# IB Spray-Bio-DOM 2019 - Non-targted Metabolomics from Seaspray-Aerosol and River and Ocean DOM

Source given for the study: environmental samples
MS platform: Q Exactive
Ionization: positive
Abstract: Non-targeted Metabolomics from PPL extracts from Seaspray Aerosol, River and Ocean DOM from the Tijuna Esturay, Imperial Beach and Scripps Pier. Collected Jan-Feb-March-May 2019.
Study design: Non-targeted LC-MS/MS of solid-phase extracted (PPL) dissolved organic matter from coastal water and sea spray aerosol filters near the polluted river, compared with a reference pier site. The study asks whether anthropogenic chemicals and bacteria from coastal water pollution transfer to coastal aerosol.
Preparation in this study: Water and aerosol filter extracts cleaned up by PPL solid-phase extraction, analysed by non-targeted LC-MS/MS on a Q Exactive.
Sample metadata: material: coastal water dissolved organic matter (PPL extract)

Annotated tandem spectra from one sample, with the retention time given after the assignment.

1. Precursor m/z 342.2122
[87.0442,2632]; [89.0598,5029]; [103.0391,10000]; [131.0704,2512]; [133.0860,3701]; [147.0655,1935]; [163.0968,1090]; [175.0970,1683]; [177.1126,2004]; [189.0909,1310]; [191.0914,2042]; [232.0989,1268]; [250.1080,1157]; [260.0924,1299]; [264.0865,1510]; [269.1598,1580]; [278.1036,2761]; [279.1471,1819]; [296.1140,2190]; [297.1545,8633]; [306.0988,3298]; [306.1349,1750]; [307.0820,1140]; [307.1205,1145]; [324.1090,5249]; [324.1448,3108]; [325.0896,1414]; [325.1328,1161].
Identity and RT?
Likely formula C14H28O8 ([M+NH4]+, ion C14H32NO8+). Retention 2.8 min.
Peak assignments: 87.0442 C4H7O2+; 89.0598 C4H9O2+; 103.0391 C4H7O3+; 131.0704 C6H11O3+; 133.0860 C6H13O3+; 147.0655 C6H11O4+; 163.0968 C7H15O4+; 175.0970 C8H15O4+; 177.1126 C8H17O4+; 269.1598 C11H25O7+; 297.1545 C12H25O8+

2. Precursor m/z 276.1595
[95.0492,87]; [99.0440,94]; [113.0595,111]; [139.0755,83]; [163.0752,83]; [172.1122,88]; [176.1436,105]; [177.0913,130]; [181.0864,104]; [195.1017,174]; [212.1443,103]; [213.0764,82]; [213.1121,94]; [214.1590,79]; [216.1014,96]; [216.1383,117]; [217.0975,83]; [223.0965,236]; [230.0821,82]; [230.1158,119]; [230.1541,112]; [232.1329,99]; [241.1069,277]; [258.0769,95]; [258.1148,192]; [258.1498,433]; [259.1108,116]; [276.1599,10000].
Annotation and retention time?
The ion is C16H22NO3+. Retention 3.1 min.
Peak assignments: 95.0492 C6H7O+; 99.0440 C5H7O2+; 113.0595 C6H9O2+; 139.0755 C8H11O2+; 163.0752 C10H11O2+; 172.1122 C12H14N+; 176.1436 C12H18N+; 177.0913 C11H13O2+; 181.0864 C10H13O3+; 195.1017 C11H15O3+; 212.1443 C15H18N+; 214.1590 C15H20N+; 216.1014 C13H14NO2+; 216.1383 C14H18NO+; 230.1541 C15H20NO+; 232.1329 C14H18NO2+; 258.1498 C16H20NO2+; 276.1599 C16H22NO3+ (precursor)

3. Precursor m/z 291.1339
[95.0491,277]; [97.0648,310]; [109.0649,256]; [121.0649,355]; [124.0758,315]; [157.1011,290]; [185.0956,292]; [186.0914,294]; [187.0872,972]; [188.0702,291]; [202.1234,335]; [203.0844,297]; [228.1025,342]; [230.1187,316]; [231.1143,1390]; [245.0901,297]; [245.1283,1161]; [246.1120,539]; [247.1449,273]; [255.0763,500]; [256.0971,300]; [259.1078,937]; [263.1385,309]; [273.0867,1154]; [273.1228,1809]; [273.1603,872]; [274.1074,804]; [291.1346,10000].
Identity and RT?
The ion is C15H19N2O4+. Retention 3.2 min.
Peak assignments: 95.0491 C6H7O+; 97.0648 C6H9O+; 109.0649 C7H9O+; 121.0649 C8H9O+; 124.0758 C7H10NO+; 157.1011 C12H13+; 185.0956 C13H13O+; 186.0914 C12H12NO+; 187.0872 C11H11N2O+; 188.0702 C11H10NO2+; 202.1234 C13H16NO+; 228.1025 C14H14NO2+; 245.1283 C14H17N2O2+; 246.1120 C14H16NO3+; 247.1449 C14H19N2O2+; 256.0971 C15H14NO3+; 259.1078 C14H15N2O3+; 263.1385 C14H19N2O3+; 273.1228 C15H17N2O3+; 274.1074 C15H16NO4+; 291.1346 C15H19N2O4+ (precursor)

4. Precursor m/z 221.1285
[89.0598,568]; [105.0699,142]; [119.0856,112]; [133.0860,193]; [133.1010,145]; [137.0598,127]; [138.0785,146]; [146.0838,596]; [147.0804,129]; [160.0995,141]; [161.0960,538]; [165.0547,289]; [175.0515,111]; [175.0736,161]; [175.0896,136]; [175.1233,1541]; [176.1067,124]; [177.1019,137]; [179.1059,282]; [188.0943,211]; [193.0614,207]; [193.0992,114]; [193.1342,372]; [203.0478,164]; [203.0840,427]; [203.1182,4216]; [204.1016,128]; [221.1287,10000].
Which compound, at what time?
The ion is C12H17N2O2+. Retention 2.5 min.
Peak assignments: 146.0838 C9H10N2+•; 161.0960 C11H13O+; 175.1233 C11H15N2+; 179.1059 C11H15O2+; 193.1342 C11H17N2O+; 203.1182 C12H15N2O+; 221.1287 C12H17N2O2+ (precursor)

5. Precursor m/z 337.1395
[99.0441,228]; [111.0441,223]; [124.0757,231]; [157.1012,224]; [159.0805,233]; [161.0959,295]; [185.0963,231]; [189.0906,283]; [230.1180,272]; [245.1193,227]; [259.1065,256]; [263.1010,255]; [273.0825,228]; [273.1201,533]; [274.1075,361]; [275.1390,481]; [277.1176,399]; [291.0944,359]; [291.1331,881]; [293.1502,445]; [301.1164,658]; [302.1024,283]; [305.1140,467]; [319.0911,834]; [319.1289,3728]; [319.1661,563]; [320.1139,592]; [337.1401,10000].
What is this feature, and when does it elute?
Likely formula C16H20N2O6 ([M+H]+, ion C16H21N2O6+). Retention 2.5 min.
Peak assignments: 99.0441 C5H7O2+; 111.0441 C6H7O2+; 124.0757 C7H10NO+; 157.1012 C12H13+; 159.0805 C11H11O+; 161.0959 C11H13O+; 185.0963 C13H13O+; 189.0906 C12H13O2+; 230.1180 C14H16NO2+; 273.1201 C12H19NO6+•; 274.1075 C15H16NO4+; 275.1390 C15H19N2O3+; 277.1176 C14H17N2O4+; 291.1331 C15H19N2O4+; 293.1502 C15H21N2O4+; 302.1024 C16H16NO5+; 305.1140 C15H17N2O5+; 319.1289 C16H19N2O5+; 320.1139 C16H18NO6+; 337.1401 C16H21N2O6+ (precursor)

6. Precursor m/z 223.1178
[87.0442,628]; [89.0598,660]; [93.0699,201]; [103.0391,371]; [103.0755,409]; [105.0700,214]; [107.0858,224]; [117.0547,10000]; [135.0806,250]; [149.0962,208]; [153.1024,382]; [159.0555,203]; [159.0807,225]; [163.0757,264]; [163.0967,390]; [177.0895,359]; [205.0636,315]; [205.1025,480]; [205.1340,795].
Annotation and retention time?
Likely formula C9H18O6 ([M+H]+, ion C9H19O6+). Retention 2.9 min.
Peak assignments: 87.0442 C4H7O2+; 89.0598 C4H9O2+; 103.0755 C5H11O2+; 117.0547 C5H9O3+

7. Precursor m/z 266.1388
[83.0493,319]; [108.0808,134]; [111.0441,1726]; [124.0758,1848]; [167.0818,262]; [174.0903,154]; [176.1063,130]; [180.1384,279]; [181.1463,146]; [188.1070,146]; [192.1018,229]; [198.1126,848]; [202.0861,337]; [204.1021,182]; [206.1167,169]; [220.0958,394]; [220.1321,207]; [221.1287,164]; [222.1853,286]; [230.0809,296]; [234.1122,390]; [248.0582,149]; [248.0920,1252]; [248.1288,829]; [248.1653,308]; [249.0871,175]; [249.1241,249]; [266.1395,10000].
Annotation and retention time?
The ion is C14H20NO4+. Retention 2.4 min.
Peak assignments: 83.0493 C5H7O+; 108.0808 C7H10N+; 111.0441 C6H7O2+; 124.0758 C7H10NO+; 176.1063 C11H14NO+; 180.1384 C11H18NO+; 188.1070 C12H14NO+; 192.1018 C11H14NO2+; 198.1126 C10H16NO3+; 202.0861 C12H12NO2+; 204.1021 C12H14NO2+; 206.1167 C12H16NO2+; 234.1122 C13H16NO3+; 248.1288 C14H18NO3+; 266.1395 C14H20NO4+ (precursor)

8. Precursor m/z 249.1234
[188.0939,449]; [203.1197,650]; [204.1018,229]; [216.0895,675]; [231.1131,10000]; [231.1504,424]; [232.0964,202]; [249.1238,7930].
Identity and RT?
The ion is C13H17N2O3+. Retention 3.1 min.
Peak assignments: 231.1131 C13H15N2O2+; 249.1238 C13H17N2O3+ (precursor)

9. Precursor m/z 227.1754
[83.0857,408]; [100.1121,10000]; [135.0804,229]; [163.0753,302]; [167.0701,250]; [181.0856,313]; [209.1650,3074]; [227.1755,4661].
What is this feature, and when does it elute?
The ion is C12H23N2O2+. Retention 2.9 min.
Peak assignments: 83.0857 C6H11+; 100.1121 C6H14N+; 209.1650 C12H21N2O+; 227.1755 C12H23N2O2+ (precursor)

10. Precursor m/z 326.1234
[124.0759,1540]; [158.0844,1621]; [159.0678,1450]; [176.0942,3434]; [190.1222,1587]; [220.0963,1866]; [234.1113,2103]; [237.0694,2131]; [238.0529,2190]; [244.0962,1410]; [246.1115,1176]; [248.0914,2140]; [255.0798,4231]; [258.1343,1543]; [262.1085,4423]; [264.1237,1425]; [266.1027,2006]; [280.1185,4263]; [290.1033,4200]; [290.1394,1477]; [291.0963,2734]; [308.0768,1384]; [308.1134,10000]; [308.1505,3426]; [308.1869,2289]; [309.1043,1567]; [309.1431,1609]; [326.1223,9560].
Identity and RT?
Likely formula C15H19NO7 ([M+H]+, ion C15H20NO7+). Retention 3.2 min.
Peak assignments: 124.0759 C7H10NO+; 159.0678 C10H9NO+•; 190.1222 C12H16NO+; 220.0963 C12H14NO3+; 244.0962 C14H14NO3+; 248.0914 C13H14NO4+; 264.1237 C14H18NO4+; 266.1027 C13H16NO5+; 280.1185 C14H18NO5+; 290.1033 C15H16NO5+; 308.1134 C15H18NO6+; 326.1223 C15H20NO7+ (precursor)

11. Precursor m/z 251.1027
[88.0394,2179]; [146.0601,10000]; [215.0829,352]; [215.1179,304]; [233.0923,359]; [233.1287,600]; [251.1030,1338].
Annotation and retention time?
Likely formula C12H14N2O4 ([M+H]+, ion C12H15N2O4+). Retention 2.4 min.
Peak assignments: 88.0394 C3H6NO2+; 146.0601 C9H8NO+; 251.1030 C12H15N2O4+ (precursor)
Ranked candidates for C12H14N2O4 [M+H]+: COC(=O)C(N)CC1(O)C(=O)Nc2ccccc21 (in silico): 0.10; other: 0.90

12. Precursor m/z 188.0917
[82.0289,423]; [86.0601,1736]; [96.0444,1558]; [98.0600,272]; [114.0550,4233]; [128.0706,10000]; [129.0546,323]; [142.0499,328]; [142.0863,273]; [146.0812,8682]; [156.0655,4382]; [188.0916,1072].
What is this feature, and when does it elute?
Likely formula C8H13NO4 ([M+H]+, ion C8H14NO4+). Retention 2.9 min.
Peak assignments: 82.0289 C4H4NO+; 86.0601 C4H8NO+; 96.0444 C5H6NO+; 114.0550 C5H8NO2+; 128.0706 C6H10NO2+; 146.0812 C6H12NO3+; 156.0655 C7H10NO3+; 188.0916 C8H14NO4+ (precursor)
Ranked candidates for C8H13NO4 [M+H]+: methyl (2S,4R)-1-acetyl-4-hydroxypyrrolidine-2-carboxylate, COC(=O)C1CC(O)CN1C(C)=O: 0.09; methyl (Z)-2-acetamido-4-methoxybut-2-enoate, COCC=C(NC(C)=O)C(=O)OC: 0.06; other: 0.85

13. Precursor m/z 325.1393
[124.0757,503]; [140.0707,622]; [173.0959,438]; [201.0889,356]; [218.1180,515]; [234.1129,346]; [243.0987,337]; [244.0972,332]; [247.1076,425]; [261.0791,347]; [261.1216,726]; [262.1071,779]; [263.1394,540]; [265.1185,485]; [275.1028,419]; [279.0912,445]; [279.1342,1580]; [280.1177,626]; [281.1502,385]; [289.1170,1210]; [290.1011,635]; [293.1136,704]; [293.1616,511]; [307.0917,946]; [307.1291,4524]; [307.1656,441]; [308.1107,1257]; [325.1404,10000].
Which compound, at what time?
The ion is C15H21N2O6+. Retention 2.5 min.
Peak assignments: 124.0757 C7H10NO+; 140.0707 C7H10NO2+; 173.0959 C12H13O+; 218.1180 C13H16NO2+; 234.1129 C13H16NO3+; 244.0972 C14H14NO3+; 247.1076 C13H15N2O3+; 262.1071 C14H16NO4+; 263.1394 C14H19N2O3+; 265.1185 C13H17N2O4+; 275.1028 C14H15N2O4+; 279.1342 C14H19N2O4+; 280.1177 C14H18NO5+; 281.1502 C14H21N2O4+; 293.1136 C14H17N2O5+; 307.1291 C15H19N2O5+; 325.1404 C15H21N2O6+ (precursor)

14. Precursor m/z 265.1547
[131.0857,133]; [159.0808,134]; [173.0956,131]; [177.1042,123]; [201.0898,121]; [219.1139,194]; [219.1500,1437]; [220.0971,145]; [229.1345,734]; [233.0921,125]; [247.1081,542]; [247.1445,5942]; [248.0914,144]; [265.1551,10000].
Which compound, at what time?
The ion is C14H21N2O3+. Retention 3.2 min.
Peak assignments: 219.1500 C13H19N2O+; 229.1345 C14H17N2O+; 247.1445 C14H19N2O2+; 265.1551 C14H21N2O3+ (precursor)

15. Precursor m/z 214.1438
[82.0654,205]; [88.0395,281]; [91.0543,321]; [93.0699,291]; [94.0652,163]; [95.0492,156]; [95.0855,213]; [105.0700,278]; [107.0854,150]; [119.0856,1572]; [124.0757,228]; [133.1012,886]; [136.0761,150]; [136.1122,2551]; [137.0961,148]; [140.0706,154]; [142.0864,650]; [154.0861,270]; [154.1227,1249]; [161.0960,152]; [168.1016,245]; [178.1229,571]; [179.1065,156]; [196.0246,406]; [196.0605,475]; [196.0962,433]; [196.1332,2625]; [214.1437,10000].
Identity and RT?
The ion is C11H20NO3+. Retention 2.4 min.
Peak assignments: 82.0654 C5H8N+; 88.0395 C3H6NO2+; 91.0543 C7H7+; 93.0699 C7H9+; 94.0652 C6H8N+; 95.0492 C6H7O+; 95.0855 C7H11+; 105.0700 C8H9+; 107.0854 C8H11+; 119.0856 C9H11+; 124.0757 C7H10NO+; 133.1012 C10H13+; 136.0761 C8H10NO+; 136.1122 C9H14N+; 137.0961 C9H13O+; 140.0706 C7H10NO2+; 142.0864 C7H12NO2+; 154.0861 C8H12NO2+; 154.1227 C9H16NO+; 161.0960 C11H13O+; 168.1016 C9H14NO2+; 178.1229 C11H16NO+; 179.1065 C11H15O2+; 196.1332 C11H18NO2+; 214.1437 C11H20NO3+ (precursor)

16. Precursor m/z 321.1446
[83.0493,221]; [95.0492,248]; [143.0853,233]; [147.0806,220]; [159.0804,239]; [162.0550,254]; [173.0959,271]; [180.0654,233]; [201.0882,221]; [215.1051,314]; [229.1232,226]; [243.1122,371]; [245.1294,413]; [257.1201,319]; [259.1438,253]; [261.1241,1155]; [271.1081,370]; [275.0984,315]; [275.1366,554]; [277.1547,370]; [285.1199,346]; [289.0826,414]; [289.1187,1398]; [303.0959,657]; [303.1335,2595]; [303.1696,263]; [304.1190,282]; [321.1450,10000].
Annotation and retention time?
The ion is C16H21N2O5+. Retention 3.2 min.
Peak assignments: 83.0493 C5H7O+; 95.0492 C6H7O+; 143.0853 C11H11+; 147.0806 C10H11O+; 159.0804 C11H11O+; 162.0550 C9H8NO2+; 173.0959 C12H13O+; 180.0654 C9H10NO3+; 229.1232 C15H17O2+; 243.1122 C14H15N2O2+; 245.1294 C14H17N2O2+; 259.1438 C15H19N2O2+; 261.1241 C14H17N2O3+; 271.1081 C15H15N2O3+; 277.1547 C15H21N2O3+; 289.1187 C15H17N2O4+; 303.1335 C16H19N2O4+; 304.1190 C16H18NO5+; 321.1450 C16H21N2O5+ (precursor)

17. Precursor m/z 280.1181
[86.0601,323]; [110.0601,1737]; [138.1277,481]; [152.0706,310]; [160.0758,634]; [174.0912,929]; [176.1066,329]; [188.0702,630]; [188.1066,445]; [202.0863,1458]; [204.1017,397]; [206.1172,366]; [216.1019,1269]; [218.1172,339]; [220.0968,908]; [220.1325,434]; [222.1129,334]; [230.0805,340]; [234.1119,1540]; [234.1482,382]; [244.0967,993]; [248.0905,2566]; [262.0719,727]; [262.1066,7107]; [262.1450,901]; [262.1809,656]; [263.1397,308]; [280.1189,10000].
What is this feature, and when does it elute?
The ion is C14H18NO5+. Retention 2.7 min.
Peak assignments: 86.0601 C4H8NO+; 110.0601 C6H8NO+; 152.0706 C8H10NO2+; 160.0758 C10H10NO+; 174.0912 C11H12NO+; 176.1066 C11H14NO+; 188.0702 C11H10NO2+; 188.1066 C12H14NO+; 202.0863 C12H12NO2+; 204.1017 C12H14NO2+; 206.1172 C12H16NO2+; 216.1019 C13H14NO2+; 218.1172 C13H16NO2+; 220.0968 C12H14NO3+; 222.1129 C12H16NO3+; 230.0805 C13H12NO3+; 234.1119 C13H16NO3+; 244.0967 C14H14NO3+; 262.1066 C14H16NO4+; 280.1189 C14H18NO5+ (precursor)

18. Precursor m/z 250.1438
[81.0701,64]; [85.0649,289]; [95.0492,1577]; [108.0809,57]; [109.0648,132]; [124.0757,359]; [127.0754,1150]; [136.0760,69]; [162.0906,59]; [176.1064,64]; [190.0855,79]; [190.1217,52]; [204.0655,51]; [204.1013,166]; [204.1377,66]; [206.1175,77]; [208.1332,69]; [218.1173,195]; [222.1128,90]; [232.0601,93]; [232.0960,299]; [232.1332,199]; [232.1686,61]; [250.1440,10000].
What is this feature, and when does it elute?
The ion is C14H20NO3+. Retention 3.2 min.
Peak assignments: 81.0701 C6H9+; 85.0649 C5H9O+; 95.0492 C6H7O+; 109.0648 C7H9O+; 124.0757 C7H10NO+; 127.0754 C7H11O2+; 136.0760 C8H10NO+; 176.1064 C11H14NO+; 190.0855 C11H12NO2+; 204.1013 C12H14NO2+; 204.1377 C13H18NO+; 206.1175 C12H16NO2+; 208.1332 C12H18NO2+; 218.1173 C13H16NO2+; 222.1128 C12H16NO3+; 232.1332 C14H18NO2+; 250.1440 C14H20NO3+ (precursor)

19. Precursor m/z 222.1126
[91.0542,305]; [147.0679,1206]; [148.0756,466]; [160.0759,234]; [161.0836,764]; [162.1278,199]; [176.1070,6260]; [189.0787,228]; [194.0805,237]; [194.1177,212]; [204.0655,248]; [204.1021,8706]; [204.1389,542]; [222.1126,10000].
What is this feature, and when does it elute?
Likely formula C12H15NO3 ([M+H]+, ion C12H16NO3+). Retention 2.4 min.
Peak assignments: 147.0679 C9H9NO+•; 148.0756 C9H10NO+; 176.1070 C11H14NO+; 204.1021 C12H14NO2+; 222.1126 C12H16NO3+ (precursor)

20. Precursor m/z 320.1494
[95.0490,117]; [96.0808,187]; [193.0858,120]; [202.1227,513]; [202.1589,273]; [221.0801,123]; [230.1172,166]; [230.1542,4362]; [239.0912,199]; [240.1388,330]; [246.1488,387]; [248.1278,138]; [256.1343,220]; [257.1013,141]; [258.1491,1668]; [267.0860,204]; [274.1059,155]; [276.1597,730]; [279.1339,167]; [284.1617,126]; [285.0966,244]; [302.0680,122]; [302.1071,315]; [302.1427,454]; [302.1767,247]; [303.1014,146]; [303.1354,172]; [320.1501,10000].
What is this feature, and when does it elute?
Likely formula C17H21NO5 ([M+H]+, ion C17H22NO5+). Retention 2.8 min.
Peak assignments: 96.0808 C6H10N+; 202.1227 C13H16NO+; 202.1589 C14H20N+; 230.1542 C15H20NO+; 239.0912 C12H15O5+; 240.1388 C16H18NO+; 246.1488 C15H20NO2+; 256.1343 C16H18NO2+; 258.1491 C16H20NO2+; 276.1597 C16H22NO3+; 320.1501 C17H22NO5+ (precursor)

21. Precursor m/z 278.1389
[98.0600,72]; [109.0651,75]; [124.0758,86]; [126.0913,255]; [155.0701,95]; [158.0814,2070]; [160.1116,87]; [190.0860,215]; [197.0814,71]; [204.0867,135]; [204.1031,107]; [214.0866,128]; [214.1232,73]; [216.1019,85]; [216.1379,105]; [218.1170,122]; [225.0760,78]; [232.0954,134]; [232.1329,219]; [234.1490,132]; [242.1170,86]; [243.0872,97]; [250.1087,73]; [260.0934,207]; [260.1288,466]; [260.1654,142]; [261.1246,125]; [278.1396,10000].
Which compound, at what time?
The ion is C15H20NO4+. Retention 2.4 min.
Peak assignments: 124.0758 C7H10NO+; 126.0913 C7H12NO+; 155.0701 C8H11O3+; 158.0814 C7H12NO3+; 160.1116 C11H14N+; 190.0860 C11H12NO2+; 214.0866 C13H12NO2+; 216.1019 C13H14NO2+; 216.1379 C14H18NO+; 218.1170 C13H16NO2+; 232.1329 C14H18NO2+; 234.1490 C14H20NO2+; 242.1170 C15H16NO2+; 260.1288 C15H18NO3+; 278.1396 C15H20NO4+ (precursor)
